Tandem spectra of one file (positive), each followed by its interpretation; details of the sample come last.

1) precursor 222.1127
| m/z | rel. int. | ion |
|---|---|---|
| 58.0656 | 46 | C3H8N+ (C9H8O3 lost) |
| 59.0735 | 4 |  |
| 60.0813 | 6 | C3H10N+ (C9H6O3 lost) |
| 73.0287 | 11 | C3H5O2+ (C9H11NO lost) |
| 79.0545 | 3 | C6H7+ (C6H9NO3 lost) |
| 89.0599 | 5 |  |
| 91.0543 | 17 | C7H7+ (C5H9NO3 lost) |
| 93.0700 | 15 | C7H9+ (C5H7NO3 lost) |
| 95.0492 | 3 | C6H7O+ (C6H9NO2 lost) |
| 113.9639 | 13 |  |
| 119.0495 | 47 | C8H7O+ (C4H9NO2 lost) |
| 121.0652 | 9 | C8H9O+ (C4H7NO2 lost) |
| 135.0443 | 11 | C8H7O2+ (C4H9NO lost) |
| 137.9643 | 5 |  |
| 140.0432 | 2 |  |
| 141.9590 | 18 |  |
| 155.9750 | 13 |  |
| 156.9828 | 5 |  |
| 159.9459 | 3 |  |
| 159.9695 | 8 |  |
| 163.0390 | 12 | C9H7O3+ (C3H9N lost) |
| 165.0550 | 21 | C9H9O3+ (C3H7N lost) |
| 177.9569 | 7 |  |
| 178.1230 | 52 | C11H16NO+ (CO2 lost) |
| 179.1264 | 7 |  |
| 182.9620 | 3 |  |
| 200.9729 | 11 |  |
| 222.1128 | 100 | C12H16NO3+ precursor |
Ion formula C12H16NO3+; adduct and structure open. Estimated probability 1.00. It comes off at 0.1 min.

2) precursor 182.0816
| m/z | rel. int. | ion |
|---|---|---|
| 69.0338 | 4 |  |
| 83.0493 | 1 |  |
| 85.0286 | 2 |  |
| 86.0965 | 1 |  |
| 87.0442 | 6 |  |
| 91.0543 | 5 | C7H7+ (C2H5NO3 lost) |
| 95.0492 | 3 | C6H7O+ (C3H5NO2 lost) |
| 96.0445 | 7 |  |
| 104.1071 | 21 |  |
| 113.9639 | 4 |  |
| 119.0494 | 19 | C8H7O+ (CH5NO2 lost) |
| 120.0527 | 2 |  |
| 123.0443 | 35 | C7H7O2+ (C2H5NO lost) |
| 124.0477 | 2 |  |
| 136.0761 | 100 | C8H10NO+ (CH2O2 lost) |
| 137.0793 | 9 |  |
| 147.0443 | 19 | C9H7O2+ (H2O + NH3 lost) |
| 148.0477 | 2 |  |
| 154.0500 | 2 |  |
| 165.0548 | 43 | C9H9O3+ (NH3 lost) |
| 166.0581 | 5 |  |
| 182.0816 | 21 | C9H12NO3+ precursor |
[M+H]+, C9H11NO3, NC(Cc1ccc(O)cc1)C(=O)O, Tyrosine [level 2] Isomers are not excluded. It comes off at 0.3 min.

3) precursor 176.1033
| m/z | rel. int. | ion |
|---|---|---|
| 60.0561 | 4 |  |
| 60.0812 | 1 |  |
| 70.0655 | 59 | C4H8N+ (C2H6N2O3 lost) |
| 71.0688 | 3 |  |
| 72.0811 | 1 |  |
| 84.0445 | 1 |  |
| 84.0809 | 2 |  |
| 86.0602 | 2 | C4H8NO+ (C2H6N2O2 lost) |
| 88.0394 | 1 |  |
| 97.0761 | 2 | C5H9N2+ (CH5NO3 lost) |
| 98.0601 | 1 |  |
| 112.0759 | 7 |  |
| 113.0711 | 59 | C5H9N2O+ (CH5NO2 lost) |
| 114.0552 | 13 | C5H8NO2+ (CH6N2O lost) |
| 114.0745 | 3 |  |
| 115.0868 | 22 | C5H11N2O+ (CH3NO2 lost) |
| 116.0708 | 15 | C5H10NO2+ (CH4N2O lost) |
| 117.0548 | 1 |  |
| 118.0864 | 2 |  |
| 130.0866 | 7 |  |
| 130.0977 | 4 | C5H12N3O+ (CH2O2 lost) |
| 141.0662 | 3 | C6H9N2O2+ (H2O + NH3 lost) |
| 142.0501 | 2 |  |
| 158.0813 | 3 |  |
| 158.0922 | 2 |  |
| 159.0765 | 100 | C6H11N2O3+ (NH3 lost) |
| 160.0798 | 7 |  |
| 176.1033 | 6 | C6H14N3O3+ precursor |
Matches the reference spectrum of Citrulline. Formula C6H13N3O3, ion [M+H]+, structure NC(=O)NCCCC(N)C(=O)O. It comes off at 0.3 min.

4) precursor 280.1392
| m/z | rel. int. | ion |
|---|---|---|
| 69.0339 | 4 |  |
| 72.0811 | 19 | C4H10N+ |
| 84.0810 | 8 | C5H10N+ (C6H12O7 lost) |
| 85.0286 | 4 |  |
| 97.0285 | 8 | C5H5O2+ (C6H17NO5 lost) |
| 101.0599 | 3 |  |
| 102.0915 | 5 | C5H12NO+ (C6H10O6 lost) |
| 118.0864 | 25 | C5H12NO2+ (C6H10O5 lost) |
| 127.0393 | 6 | C6H7O3+ (C5H15NO4 lost) |
| 130.0866 | 16 | C6H12NO2+ (C5H10O5 lost) |
| 144.1022 | 4 |  |
| 150.0777 | 5 |  |
| 150.0915 | 3 |  |
| 162.1126 | 4 |  |
| 180.0658 | 3 |  |
| 186.9691 | 3 |  |
| 196.0973 | 9 | C10H14NO3+ (CH8O4 lost) |
| 198.1129 | 10 | C10H16NO3+ (CH6O4 lost) |
| 216.1233 | 43 | C10H18NO4+ (CH2O2 + H2O lost) |
| 217.1266 | 5 |  |
| 234.1338 | 11 | C10H20NO5+ (CH2O2 lost) |
| 244.0826 | 3 |  |
| 244.1182 | 44 | C11H18NO5+ (2 H2O lost) |
| 245.1217 | 5 |  |
| 262.0927 | 5 |  |
| 262.1288 | 100 | C11H20NO6+ (H2O lost) |
| 263.1323 | 15 |  |
| 280.1397 | 11 | C11H22NO7+ precursor |
C11H22NO7+; most likely C11H21NO7 as [M+H]+. No structure assigned. Class: Carboxylic acids and derivatives. Estimated probability 0.99. It comes off at 0.3 min.
Chance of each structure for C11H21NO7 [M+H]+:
N-(1-Deoxy-1-fructosyl)valine, CC(C)C(NCC1(O)OC(CO)C(O)C1O)C(=O)O: 16%
CC(C)C(NCC(=O)C(O)C(O)C(O)CO)C(=O)O: 8%
N-(1-deoxy-fructopyranos-1-yl)-valine betaine, CC(C)C(NCC1(O)OCC(O)C(O)C1O)C(=O)O: 7%
other: 69%

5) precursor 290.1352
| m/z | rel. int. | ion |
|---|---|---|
| 70.0655 | 19 | C4H8N+ |
| 72.0811 | 2 | C4H10N+ |
| 81.0337 | 2 | C5H5O+ |
| 84.0810 | 2 | C5H10N+ |
| 86.0602 | 3 | C4H8NO+ |
| 87.0442 | 5 | C4H7O2+ |
| 97.0285 | 2 | C5H5O2+ (C6H15N3O4 lost) |
| 98.0603 | 2 | C5H8NO+ (C6H12N2O5 lost) |
| 99.0441 | 2 | C5H7O2+ (C6H13N3O4 lost) |
| 104.0707 | 1 | C4H10NO2+ (C7H10N2O4 lost) |
| 112.0871 | 8 | C5H10N3+ (C6H10O6 lost) |
| 116.0709 | 4 | C5H10NO2+ (C6H10N2O4 lost) |
| 118.0863 | 2 | C5H12NO2+ (C6H8N2O4 lost) |
| 126.0552 | 1 | C6H8NO2+ (C5H12N2O4 lost) |
| 128.0821 | 2 | C5H10N3O+ (C6H10O5 lost) |
| 130.0503 | 2 | C5H8NO3+ (C6H12N2O3 lost) |
| 132.1134 | 4 | C5H14N3O+ (C6H6O5 lost) |
| 144.0658 | 5 | C6H10NO3+ (C5H10N2O3 lost) |
| 144.1023 | 2 | C7H14NO2+ (C4H6N2O4 lost) |
| 146.0927 | 16 | C5H12N3O2+ (C6H8O4 lost) |
| 160.1333 | 3 | C8H18NO2+ (C3H2N2O4 lost) |
| 168.0769 | 1 | C7H10N3O2+ (C4H10O4 lost) |
| 184.0720 | 2 | C7H10N3O3+ (C4H10O3 lost) |
| 200.1035 | 5 | C8H14N3O3+ (C3H6O3 lost) |
| 258.1091 | 1 | C10H16N3O5+ (CH4O lost) |
| 272.1245 | 10 | C11H18N3O5+ (H2O lost) |
| 274.1287 | 3 |  |
| 290.1351 | 100 | C11H20N3O6+ precursor |
Ion formula probably C11H20N3O6+. Estimated probability 0.77. It comes off at 0.3 min.

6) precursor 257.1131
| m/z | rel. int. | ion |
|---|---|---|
| 70.0655 | 19 | C4H8N+ (C7H9NO5 lost) |
| 81.0337 | 5 | C5H5O+ (C6H12N2O4 lost) |
| 84.0446 | 9 | C4H6NO+ (C7H11NO4 lost) |
| 84.0810 | 100 | C5H10N+ (C6H7NO5 lost) |
| 97.0286 | 6 | C5H5O2+ (C6H12N2O3 lost) |
| 101.0599 | 7 | C5H9O2+ (C6H8N2O3 lost) |
| 104.1071 | 17 | C5H14NO+ (C6H3NO4 lost) |
| 108.0446 | 9 | C6H6NO+ (C5H11NO4 lost) |
| 112.0508 | 25 |  |
| 112.0872 | 5 |  |
| 114.0553 | 5 |  |
| 126.0553 | 12 | C6H8NO2+ (C5H9NO3 lost) |
| 126.0665 | 9 |  |
| 130.0502 | 15 | C5H8NO3+ (C6H9NO2 lost) |
| 141.0662 | 6 | C6H9N2O2+ (C5H8O3 lost) |
| 155.0818 | 7 | C7H11N2O2+ (C4H6O3 lost) |
| 156.0658 | 7 | C7H10NO3+ (C4H7NO2 lost) |
| 166.0977 | 9 |  |
| 168.0769 | 5 |  |
| 195.1134 | 17 | C10H15N2O2+ (CH2O3 lost) |
| 211.1080 | 5 | C10H15N2O3+ (CH2O2 lost) |
| 213.1238 | 87 | C10H17N2O3+ (CO2 lost) |
| 222.0763 | 5 | C11H12NO4+ (H2O + NH3 lost) |
| 238.1081 | 5 |  |
| 239.1028 | 6 | C11H15N2O4+ (H2O lost) |
| 239.1393 | 8 |  |
| 240.0871 | 12 | C11H14NO5+ (NH3 lost) |
| 257.1134 | 38 | C11H17N2O5+ precursor |
Ion formula probably C11H17N2O5+. Estimated probability 0.59. It comes off at 0.3 min.
Chance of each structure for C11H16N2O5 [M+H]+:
O=C(O)C1CCCN1C(=O)C1CCCN1C(=O)O: 37%
other: 63%

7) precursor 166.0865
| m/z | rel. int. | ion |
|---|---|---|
| 56.0500 | 1 | C3H6N+ (C6H6O2 lost) |
| 74.0240 | 4 | C2H4NO2+ (C7H8 lost) |
| 75.0266 | 1 |  |
| 78.9673 | 1 |  |
| 80.0497 | 1 | C5H6N+ (C4H6O2 lost) |
| 84.9599 | 2 |  |
| 87.0442 | 1 | C4H7O2+ (C5H5N lost) |
| 91.0543 | 1 | C7H7+ (C2H5NO2 lost) |
| 95.0492 | 3 | C6H7O+ (C3H5NO lost) |
| 96.0445 | 3 | C5H6NO+ (C4H6O lost) |
| 102.0551 | 1 | C4H8NO2+ (C5H4 lost) |
| 119.0494 | 4 | C8H7O+ (CH5NO lost) |
| 120.0527 | 1 |  |
| 120.0810 | 1 | C8H10N+ (CH2O2 lost) |
| 121.0888 | 1 | C8H11N+• |
| 122.0602 | 1 | C7H8NO+ (C2H4O lost) |
| 123.0443 | 11 | C7H7O2+ (C2H5N lost) |
| 124.0430 | 2 |  |
| 124.0477 | 2 |  |
| 138.0917 | 1 | C8H12NO+ (CO lost) |
| 147.0443 | 2 |  |
| 148.0760 | 4 | C9H10NO+ (H2O lost) |
| 149.0271 | 1 |  |
| 149.0460 | 1 |  |
| 149.1075 | 1 |  |
| 150.0552 | 3 | C8H8NO2+ (CH4 lost) |
| 151.0630 | 2 | C8H9NO2+• |
| 166.0865 | 100 | C9H12NO2+ precursor |
Ion formula C9H12NO2+; adduct and structure open. Estimated probability 0.99. It comes off at 0.3 min.

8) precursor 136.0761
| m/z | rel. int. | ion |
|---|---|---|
| 87.0999 | 3 |  |
| 91.0543 | 100 | C7H7+ (CH3NO lost) |
| 92.0576 | 7 |  |
| 94.0400 | 5 |  |
| 94.0650 | 1 |  |
| 107.0495 | 2 |  |
| 109.0651 | 3 |  |
| 110.0351 | 9 |  |
| 110.0603 | 1 |  |
| 112.0509 | 1 |  |
| 118.0654 | 5 | C8H8N+ (H2O lost) |
| 119.0494 | 68 | C8H7O+ (NH3 lost) |
| 120.0527 | 6 |  |
| 121.0651 | 1 |  |
| 136.0762 | 99 | C8H10NO+ precursor |
Ion formula C8H10NO+; adduct and structure open. Estimated probability 1.00. It comes off at 0.3 min.

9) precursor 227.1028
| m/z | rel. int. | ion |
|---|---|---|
| 55.0548 | 8 | C4H7+ (C6H8N2O4 lost) |
| 70.0655 | 17 | C4H8N+ (C6H7NO4 lost) |
| 72.0811 | 4 |  |
| 83.0494 | 4 |  |
| 84.0446 | 20 | C4H6NO+ (C6H9NO3 lost) |
| 84.0810 | 100 | C5H10N+ (C5H5NO4 lost) |
| 85.0843 | 6 |  |
| 87.0442 | 4 |  |
| 96.0445 | 5 | C5H6NO+ (C5H9NO3 lost) |
| 101.0599 | 15 | C5H9O2+ (C5H6N2O2 lost) |
| 108.0445 | 9 | C6H6NO+ (C4H9NO3 lost) |
| 110.0603 | 4 |  |
| 110.0715 | 4 |  |
| 111.0443 | 8 | C6H7O2+ (C4H8N2O2 lost) |
| 116.0708 | 37 | C5H10NO2+ (C5H5NO2 lost) |
| 118.0865 | 5 | C5H12NO2+ (C5H3NO2 lost) |
| 126.0552 | 24 | C6H8NO2+ (C4H7NO2 lost) |
| 140.0345 | 4 | C6H6NO3+ (C4H9NO lost) |
| 156.0768 | 3 |  |
| 167.0706 | 3 |  |
| 181.0975 | 7 | C9H13N2O2+ (CH2O2 lost) |
| 183.1132 | 4 |  |
| 208.0975 | 6 |  |
| 209.0923 | 6 | C10H13N2O3+ (H2O lost) |
| 209.1288 | 11 |  |
| 210.0766 | 5 | C10H12NO4+ (NH3 lost) |
| 210.1130 | 5 |  |
| 227.1028 | 23 | C10H15N2O4+ precursor |
Ion formula C10H15N2O4+; adduct and structure open. Class: Carboxylic acids and derivatives. Estimated probability 1.00. It comes off at 0.3 min.

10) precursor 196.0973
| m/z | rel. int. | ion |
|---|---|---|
| 55.0547 | 27 | C4H7+ (C6H7NO3 lost) |
| 56.0581 | 1 |  |
| 59.0496 | 4 |  |
| 73.0287 | 1 |  |
| 83.0493 | 10 | C5H7O+ (C5H7NO2 lost) |
| 85.0285 | 4 |  |
| 87.0441 | 3 |  |
| 96.0444 | 100 | C5H6NO+ (C5H8O2 lost) |
| 97.0478 | 5 |  |
| 101.0598 | 59 | C5H9O2+ (C5H5NO lost) |
| 102.0632 | 4 |  |
| 109.0051 | 2 |  |
| 110.0602 | 2 |  |
| 112.0394 | 1 |  |
| 115.0392 | 1 |  |
| 124.0395 | 1 |  |
| 126.0552 | 1 |  |
| 127.0392 | 2 |  |
| 133.0498 | 2 |  |
| 133.0763 | 2 |  |
| 138.0554 | 2 |  |
| 145.0498 | 2 |  |
| 152.0710 | 2 |  |
| 178.0864 | 2 |  |
| 179.0818 | 6 |  |
| 180.0293 | 1 |  |
| 180.0658 | 1 |  |
| 196.0973 | 88 | C10H14NO3+ precursor |
Ion formula C10H14NO3+; adduct and structure open. Estimated probability 0.99. It comes off at 0.4 min.
Chance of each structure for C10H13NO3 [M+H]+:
5-(4-oxo-1-pyridinyl)pentanoic acid, O=C(O)CCCCn1ccc(=O)cc1: 14%
O=C([O-])CCCC[n+]1cccc(O)c1 (in silico): 3%
other: 83%

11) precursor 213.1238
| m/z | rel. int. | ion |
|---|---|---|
| 70.0655 | 100 | C4H8N+ (C6H9NO3 lost) |
| 71.0688 | 4 |  |
| 72.0811 | 3 |  |
| 82.0653 | 3 |  |
| 84.0446 | 1 |  |
| 84.0809 | 2 |  |
| 86.0965 | 1 |  |
| 87.0442 | 3 |  |
| 96.0444 | 2 |  |
| 98.0602 | 2 |  |
| 111.0806 | 1 |  |
| 113.9639 | 3 |  |
| 114.0665 | 2 |  |
| 115.0392 | 2 |  |
| 116.0708 | 27 | C5H10NO2+ (C5H7NO lost) |
| 117.0741 | 2 |  |
| 126.0552 | 2 |  |
| 133.0499 | 4 |  |
| 168.0657 | 2 |  |
| 168.1022 | 1 |  |
| 176.0709 | 1 |  |
| 194.0818 | 5 |  |
| 195.0851 | 2 |  |
| 195.1134 | 4 |  |
| 196.0609 | 1 |  |
| 196.0975 | 2 |  |
| 196.1086 | 5 |  |
| 213.1238 | 46 | C10H17N2O3+ precursor |
Ion formula C10H17N2O3+; adduct and structure open. Estimated probability 1.00. It comes off at 0.4 min.

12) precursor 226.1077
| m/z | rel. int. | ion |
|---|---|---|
| 55.0548 | 22 | C4H7+ (C7H9NO4 lost) |
| 59.0496 | 3 |  |
| 70.0655 | 12 | C4H8N+ (C7H8O4 lost) |
| 83.0493 | 9 | C5H7O+ (C6H9NO3 lost) |
| 84.0446 | 6 | C4H6NO+ (C7H10O3 lost) |
| 84.0809 | 23 | C5H10N+ (C6H6O4 lost) |
| 87.0442 | 4 | C4H7O2+ (C7H9NO2 lost) |
| 96.0445 | 6 | C5H6NO+ (C6H10O3 lost) |
| 101.0599 | 55 | C5H9O2+ (C6H7NO2 lost) |
| 102.0632 | 4 |  |
| 108.0446 | 41 | C6H6NO+ (C5H10O3 lost) |
| 109.0480 | 3 |  |
| 111.0442 | 4 | C6H7O2+ (C5H9NO2 lost) |
| 112.0871 | 4 |  |
| 116.0708 | 12 | C5H10NO2+ (C6H6O2 lost) |
| 126.0553 | 78 | C6H8NO2+ (C5H8O2 lost) |
| 127.0585 | 5 |  |
| 138.0552 | 3 | C7H8NO2+ (C4H8O2 lost) |
| 140.0345 | 7 | C6H6NO3+ (C5H10O lost) |
| 166.0502 | 4 | C8H8NO3+ (C3H8O lost) |
| 167.0705 | 5 | C9H11O3+ (C2H5NO lost) |
| 168.1134 | 3 |  |
| 181.0974 | 3 |  |
| 184.0609 | 4 | C8H10NO4+ (C3H6 lost) |
| 208.0972 | 23 | C11H14NO3+ (H2O lost) |
| 209.0924 | 3 |  |
| 209.1288 | 5 |  |
| 226.1077 | 100 | C11H16NO4+ precursor |
C11H16NO4+; most likely C11H15NO4 as [M+H]+. No structure assigned. Estimated probability 0.85. It comes off at 0.4 min.

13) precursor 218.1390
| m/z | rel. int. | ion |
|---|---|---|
| 55.0548 | 9 | C4H7+ (C6H13NO4 lost) |
| 68.0499 | 3 | C4H6N+ (C6H14O4 lost) |
| 70.0655 | 5 | C4H8N+ (C6H12O4 lost) |
| 72.0811 | 5 | C4H10N+ (C6H10O4 lost) |
| 74.0604 | 10 | C3H8NO+ (C7H12O3 lost) |
| 83.0493 | 3 | C5H7O+ (C5H13NO3 lost) |
| 84.0810 | 10 | C5H10N+ (C5H10O4 lost) |
| 85.0286 | 6 | C4H5O2+ (C6H15NO2 lost) |
| 86.0602 | 4 | C4H8NO+ (C6H12O3 lost) |
| 86.0966 | 4 | C5H12N+ (C5H8O4 lost) |
| 100.0758 | 7 | C5H10NO+ (C5H10O3 lost) |
| 101.0599 | 34 | C5H9O2+ (C5H11NO2 lost) |
| 112.0759 | 5 | C6H10NO+ (C4H10O3 lost) |
| 114.0552 | 9 | C5H8NO2+ (C5H12O2 lost) |
| 116.0709 | 3 | C5H10NO2+ (C5H10O2 lost) |
| 118.0865 | 13 | C5H12NO2+ (C5H8O2 lost) |
| 126.0916 | 5 | C7H12NO+ (C3H8O3 lost) |
| 129.1025 | 7 |  |
| 130.0867 | 10 | C6H12NO2+ (C4H8O2 lost) |
| 138.0917 | 7 | C8H12NO+ (C2H8O3 lost) |
| 147.1130 | 3 |  |
| 154.1229 | 6 | C9H16NO+ (CH2O2 + H2O lost) |
| 172.0430 | 6 |  |
| 172.0971 | 3 | C8H14NO3+ (C2H6O lost) |
| 182.1180 | 16 | C10H16NO2+ (2 H2O lost) |
| 200.0923 | 4 |  |
| 200.1286 | 5 | C10H18NO3+ (H2O lost) |
| 218.1389 | 100 | C10H20NO4+ precursor |
Ion formula C10H20NO4+; adduct and structure open. Estimated probability 1.00. It comes off at 0.4 min.

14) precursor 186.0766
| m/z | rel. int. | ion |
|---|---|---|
| 70.0655 | 2 |  |
| 84.0446 | 5 | C4H6NO+ (C4H6O3 lost) |
| 100.0758 | 1 |  |
| 109.0650 | 1 |  |
| 112.0759 | 23 | C6H10NO+ (C2H2O3 lost) |
| 113.0792 | 1 |  |
| 116.0708 | 2 |  |
| 123.0807 | 2 |  |
| 124.0760 | 1 |  |
| 125.0713 | 1 |  |
| 126.0552 | 1 |  |
| 128.0709 | 2 |  |
| 140.0710 | 100 | C7H10NO2+ (CH2O2 lost) |
| 141.0485 | 2 |  |
| 141.0742 | 8 |  |
| 142.0866 | 2 |  |
| 142.1229 | 2 |  |
| 167.0817 | 2 |  |
| 168.0659 | 1 |  |
| 170.0814 | 7 |  |
| 186.0765 | 12 | C8H12NO4+ precursor |
Ion formula C8H12NO4+; adduct and structure open. Estimated probability 1.00. It comes off at 0.4 min.

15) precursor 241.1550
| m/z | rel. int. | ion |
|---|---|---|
| 55.0548 | 2 | C4H7+ (C8H14N2O3 lost) |
| 70.0655 | 7 | C4H8N+ (C8H13NO3 lost) |
| 72.0811 | 3 | C4H10N+ (C8H11NO3 lost) |
| 83.0493 | 1 | C5H7O+ (C7H14N2O2 lost) |
| 84.0810 | 2 | C5H10N+ (C7H11NO3 lost) |
| 86.0602 | 1 | C4H8NO+ (C8H13NO2 lost) |
| 87.0442 | 1 | C4H7O2+ (C8H14N2O lost) |
| 101.0598 | 4 | C5H9O2+ (C7H12N2O lost) |
| 110.0603 | 1 | C6H8NO+ (C6H13NO2 lost) |
| 111.0442 | 2 | C6H7O2+ (C6H14N2O lost) |
| 112.0871 | 5 |  |
| 124.0761 | 2 | C7H10NO+ (C5H11NO2 lost) |
| 140.0711 | 2 | C7H10NO2+ (C5H11NO lost) |
| 141.1026 | 11 | C7H13N2O+ (C5H8O2 lost) |
| 152.0709 | 2 | C8H10NO2+ (C4H11NO lost) |
| 178.1230 | 1 | C11H16NO+ (CH5NO2 lost) |
| 179.1183 | 1 | C10H15N2O+ (C2H6O2 lost) |
| 194.0818 | 2 |  |
| 195.1496 | 2 | C11H19N2O+ (CH2O2 lost) |
| 196.0974 | 3 | C10H14NO3+ (C2H7N lost) |
| 205.1340 | 7 | C12H17N2O+ (2 H2O lost) |
| 223.1078 | 1 |  |
| 223.1443 | 28 | C12H19N2O2+ (H2O lost) |
| 224.0919 | 3 |  |
| 224.1032 | 4 |  |
| 224.1299 | 1 |  |
| 224.1481 | 4 |  |
| 241.1549 | 100 | C12H21N2O3+ precursor |
C12H21N2O3+; most likely C12H20N2O3 as [M+H]+. No structure assigned. Estimated probability 0.78. It comes off at 0.4 min.

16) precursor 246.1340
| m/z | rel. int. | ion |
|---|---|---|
| 67.0546 | 12 | C5H7+ (C6H13NO5 lost) |
| 70.0655 | 85 | C4H8N+ (C7H12O5 lost) |
| 72.0811 | 25 | C4H10N+ (C7H10O5 lost) |
| 84.0446 | 23 | C4H6NO+ (C7H14O4 lost) |
| 84.0810 | 12 | C5H10N+ (C6H10O5 lost) |
| 86.0602 | 12 | C4H8NO+ (C7H12O4 lost) |
| 86.0966 | 64 | C5H12N+ (C6H8O5 lost) |
| 95.0493 | 16 | C6H7O+ (C5H13NO4 lost) |
| 99.0442 | 14 | C5H7O2+ (C6H13NO3 lost) |
| 113.0599 | 60 | C6H9O2+ (C5H11NO3 lost) |
| 114.0553 | 12 | C5H8NO2+ (C6H12O3 lost) |
| 114.0916 | 26 | C6H12NO+ (C5H8O4 lost) |
| 115.0868 | 42 |  |
| 116.0708 | 100 | C5H10NO2+ (C6H10O3 lost) |
| 118.0865 | 22 | C5H12NO2+ (C6H8O3 lost) |
| 130.1230 | 12 | C7H16NO+ (C4H4O4 lost) |
| 131.0580 | 24 |  |
| 133.0975 | 36 |  |
| 158.0972 | 20 |  |
| 176.1186 | 18 |  |
| 182.1179 | 30 | C10H16NO2+ (CH2O2 + H2O lost) |
| 183.1132 | 34 |  |
| 200.0922 | 13 | C9H14NO4+ (C2H6O lost) |
| 200.1286 | 92 | C10H18NO3+ (CH2O2 lost) |
| 218.1391 | 12 | C10H20NO4+ (CO lost) |
| 228.1236 | 46 | C11H18NO4+ (H2O lost) |
| 229.1185 | 20 |  |
| 246.1340 | 65 | C11H20NO5+ precursor |
Ion formula C11H20NO5+; adduct and structure open. Class: Carboxylic acids and derivatives. Estimated probability 0.98. It comes off at 0.4 min.

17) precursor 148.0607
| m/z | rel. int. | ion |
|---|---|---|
| 56.0500 | 7 | C3H6N+ (C2H4O4 lost) |
| 61.0111 | 1 |  |
| 70.0655 | 2 |  |
| 71.0495 | 1 |  |
| 84.0446 | 100 | C4H6NO+ (CH2O2 + H2O lost) |
| 84.0809 | 4 |  |
| 85.0286 | 2 | C4H5O2+ (CH5NO2 lost) |
| 85.0479 | 5 |  |
| 86.0602 | 2 |  |
| 87.0441 | 1 |  |
| 88.0395 | 2 |  |
| 102.0551 | 33 | C4H8NO2+ (CH2O2 lost) |
| 103.0585 | 1 |  |
| 104.0530 | 6 |  |
| 105.0337 | 1 |  |
| 130.0502 | 30 | C5H8NO3+ (H2O lost) |
| 130.0866 | 3 |  |
| 130.0978 | 1 |  |
| 131.0537 | 2 |  |
| 133.0321 | 4 |  |
| 148.0607 | 8 | C5H10NO4+ precursor |
Putatively glutamic acid (C5H9NO4, [M+H]+): NC(CCC(=O)O)C(=O)O. It comes off at 0.4 min.

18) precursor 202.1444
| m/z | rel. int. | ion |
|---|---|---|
| 70.0655 | 10 | C4H8N+ (C6H12O3 lost) |
| 84.0446 | 10 | C4H6NO+ (C6H14O2 lost) |
| 86.0966 | 14 | C5H12N+ (C5H8O3 lost) |
| 97.0285 | 6 | C5H5O2+ (C5H15NO lost) |
| 98.0602 | 6 | C5H8NO+ (C5H12O2 lost) |
| 100.0759 | 7 | C5H10NO+ (C5H10O2 lost) |
| 101.0599 | 9 | C5H9O2+ (C5H11NO lost) |
| 112.0760 | 6 | C6H10NO+ (C4H10O2 lost) |
| 114.0553 | 7 | C5H8NO2+ (C5H12O lost) |
| 130.0503 | 7 | C5H8NO3+ (C5H12 lost) |
| 140.0710 | 6 | C7H10NO2+ (C3H10O lost) |
| 142.0501 | 5 |  |
| 142.0866 | 11 | C7H12NO2+ (C3H8O lost) |
| 143.0343 | 6 |  |
| 144.0659 | 8 | C6H10NO3+ (C4H10 lost) |
| 144.1022 | 6 | C7H14NO2+ (C3H6O lost) |
| 156.0655 | 7 |  |
| 156.1022 | 13 | C8H14NO2+ (C2H6O lost) |
| 156.1385 | 100 | C9H18NO+ (CH2O2 lost) |
| 157.1418 | 10 |  |
| 158.1177 | 29 | C8H16NO2+ (C2H4O lost) |
| 168.0659 | 5 |  |
| 184.0609 | 7 |  |
| 184.0973 | 63 |  |
| 185.1004 | 6 |  |
| 186.0766 | 6 |  |
| 186.1493 | 5 |  |
| 202.1442 | 17 | C10H20NO3+ precursor |
C10H20NO3+; most likely C10H19NO3 as [M+H]+. No structure assigned. Class: Carboxylic acids and derivatives. Estimated probability 0.90. It comes off at 0.5 min.
Chance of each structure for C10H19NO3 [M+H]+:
CC(=O)CC(C)NC(C(=O)O)C(C)C: 7%
CC(=O)C(C)NC(CC(C)C)C(=O)O (in silico): 4%
CCC(C)C(NC(C)C(C)=O)C(=O)O (in silico): 3%
other: 86%

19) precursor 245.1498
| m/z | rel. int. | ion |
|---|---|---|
| 55.0547 | 3 | C4H7+ (C7H14N2O4 lost) |
| 56.0500 | 1 |  |
| 70.0655 | 4 | C4H8N+ (C7H13NO4 lost) |
| 72.0811 | 5 | C4H10N+ (C7H11NO4 lost) |
| 82.0653 | 1 | C5H8N+ (C6H13NO4 lost) |
| 83.0493 | 1 | C5H7O+ (C6H14N2O3 lost) |
| 84.0445 | 2 | C4H6NO+ (C7H15NO3 lost) |
| 84.0810 | 2 | C5H10N+ (C6H11NO4 lost) |
| 86.0966 | 2 | C5H12N+ (C6H9NO4 lost) |
| 100.0758 | 27 | C5H10NO+ (C6H11NO3 lost) |
| 101.0599 | 13 | C5H9O2+ (C6H12N2O2 lost) |
| 101.0791 | 2 |  |
| 111.0442 | 1 |  |
| 112.0759 | 1 |  |
| 116.0708 | 4 | C5H10NO2+ (C6H11NO2 lost) |
| 118.0865 | 19 | C5H12NO2+ (C6H9NO2 lost) |
| 120.9663 | 2 |  |
| 128.0709 | 1 | C6H10NO2+ (C5H11NO2 lost) |
| 130.0867 | 3 | C6H12NO2+ (C5H9NO2 lost) |
| 142.0325 | 2 |  |
| 143.1184 | 2 | C7H15N2O+ (C4H6O3 lost) |
| 145.0976 | 5 | C6H13N2O2+ (C5H8O2 lost) |
| 181.0973 | 1 |  |
| 182.1182 | 1 | C10H16NO2+ (CH5NO2 lost) |
| 184.0971 | 1 | C9H14NO3+ (C2H7NO lost) |
| 200.1288 | 4 | C10H18NO3+ (CH3NO lost) |
| 228.1237 | 2 | C11H18NO4+ (NH3 lost) |
| 245.1499 | 100 | C11H21N2O4+ precursor |
Ion formula C11H21N2O4+; adduct and structure open. Estimated probability 1.00. It comes off at 0.5 min.

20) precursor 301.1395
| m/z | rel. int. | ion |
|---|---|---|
| 70.0655 | 23 | C4H8N+ |
| 84.0445 | 12 | C4H6NO+ |
| 84.0810 | 4 |  |
| 86.0966 | 4 |  |
| 96.0445 | 6 | C5H6NO+ |
| 98.0602 | 18 | C5H8NO+ |
| 100.0758 | 4 |  |
| 110.0602 | 4 | C6H8NO+ (C7H13NO5 lost) |
| 112.0760 | 10 | C6H10NO+ (C7H11NO5 lost) |
| 116.0709 | 61 | C5H10NO2+ (C8H11NO4 lost) |
| 120.0811 | 16 | C8H10N+ (C5H11NO6 lost) |
| 122.0602 | 4 | C7H8NO+ (C6H13NO5 lost) |
| 124.0759 | 4 |  |
| 128.0709 | 82 | C6H10NO2+ (C7H11NO4 lost) |
| 129.0742 | 5 |  |
| 137.0462 | 41 |  |
| 140.0710 | 33 | C7H10NO2+ (C6H11NO4 lost) |
| 142.0866 | 4 |  |
| 158.0813 | 14 | C7H12NO3+ (C6H9NO3 lost) |
| 158.0927 | 4 |  |
| 166.0866 | 17 | C9H12NO2+ (C4H9NO4 lost) |
| 181.0973 | 6 | C9H13N2O2+ (C4H8O4 lost) |
| 209.0924 | 8 | C10H13N2O3+ (C3H8O3 lost) |
| 227.1029 | 31 | C10H15N2O4+ (C3H6O2 lost) |
| 239.1028 | 16 | C11H15N2O4+ (C2H6O2 lost) |
| 283.1291 | 100 | C13H19N2O5+ (H2O lost) |
| 284.1324 | 18 |  |
| 301.1381 | 21 | C13H21N2O6+ precursor |
C13H21N2O6+; most likely C13H20N2O6 as [M+H]+. No structure assigned. Estimated probability 0.80. It comes off at 0.5 min.

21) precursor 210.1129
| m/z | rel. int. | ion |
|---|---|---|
| 55.0548 | 20 | C4H7+ (C7H9NO3 lost) |
| 56.0581 | 1 |  |
| 59.0497 | 3 |  |
| 81.0337 | 1 |  |
| 83.0493 | 7 | C5H7O+ (C6H9NO2 lost) |
| 87.0442 | 10 | C4H7O2+ (C7H9NO lost) |
| 89.0598 | 14 |  |
| 101.0598 | 38 | C5H9O2+ (C6H7NO lost) |
| 102.0631 | 2 |  |
| 105.0336 | 3 |  |
| 110.0602 | 84 | C6H8NO+ (C5H8O2 lost) |
| 111.0636 | 6 |  |
| 124.0760 | 3 |  |
| 126.0552 | 9 | C6H8NO2+ (C5H8O lost) |
| 133.0862 | 7 |  |
| 140.0710 | 1 |  |
| 149.0600 | 5 | C9H9O2+ (C2H7NO lost) |
| 151.0964 | 1 |  |
| 152.0707 | 1 |  |
| 164.0706 | 2 |  |
| 164.1072 | 6 | C10H14NO+ (CH2O2 lost) |
| 166.0864 | 2 |  |
| 192.1022 | 2 |  |
| 193.0977 | 2 |  |
| 193.1340 | 2 |  |
| 194.0816 | 2 |  |
| 195.1232 | 11 |  |
| 210.1129 | 100 | C11H16NO3+ precursor |
Ion formula C11H16NO3+; adduct and structure open. Estimated probability 0.99. It comes off at 0.6 min.
Chance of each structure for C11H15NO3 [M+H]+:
5-(4-methyl-2-oxo-1-pyridinyl)pentanoic acid, Cc1ccn(CCCCC(=O)O)c(=O)c1: 6%
5-(3-methyl-2-oxo-1-pyridinyl)pentanoic acid, Cc1cccn(CCCCC(=O)O)c1=O: 4%
other: 90%

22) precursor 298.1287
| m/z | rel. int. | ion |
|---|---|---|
| 69.0339 | 7 | C4H5O+ |
| 85.0286 | 6 | C4H5O2+ |
| 87.0442 | 8 | C4H7O2+ |
| 91.0543 | 11 | C7H7+ |
| 120.0810 | 51 | C8H10N+ (C6H10O6 lost) |
| 130.0654 | 8 | C9H8N+ (C5H12O6 lost) |
| 131.0496 | 6 | C9H7O+ (C5H13NO5 lost) |
| 131.0580 | 16 |  |
| 132.0811 | 20 | C9H10N+ (C5H10O6 lost) |
| 144.0811 | 13 | C10H10N+ (C4H10O6 lost) |
| 152.0570 | 19 |  |
| 156.0811 | 10 | C11H10N+ (C3H10O6 lost) |
| 162.0916 | 12 | C10H12NO+ (C4H8O5 lost) |
| 166.0865 | 22 | C9H12NO2+ (C5H8O4 lost) |
| 178.0866 | 8 | C10H12NO2+ (C4H8O4 lost) |
| 198.0919 | 11 | C13H12NO+ (CH8O5 lost) |
| 208.0971 | 6 | C11H14NO3+ (C3H6O3 lost) |
| 216.1022 | 13 | C13H14NO2+ (CH6O4 lost) |
| 226.0690 | 6 |  |
| 234.1127 | 88 | C13H16NO3+ (CH2O2 + H2O lost) |
| 235.1163 | 11 |  |
| 244.0972 | 7 | C14H14NO3+ (3 H2O lost) |
| 252.1232 | 19 | C13H18NO4+ (CH2O2 lost) |
| 262.1076 | 58 | C14H16NO4+ (2 H2O lost) |
| 263.1115 | 7 |  |
| 280.1181 | 100 | C14H18NO5+ (H2O lost) |
| 281.1221 | 17 |  |
| 298.1278 | 19 | C14H20NO6+ precursor |
Level 3: related to the [M+H]+ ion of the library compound, O=CC(NC(Cc1ccccc1)C(=O)O)C(O)C(O)C(O)CO, with -CH2O (-30.0106 Da). Formula C14H19NO6, [M+H]+. The scaffold is a hypothesis. It comes off at 0.6 min.

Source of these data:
Sample origin: Homo sapiens
Acquired on: Q Exactive
Study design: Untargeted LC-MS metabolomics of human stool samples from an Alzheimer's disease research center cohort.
Material: stool
Project: U19 Stanford ADRC Samples
MassIVE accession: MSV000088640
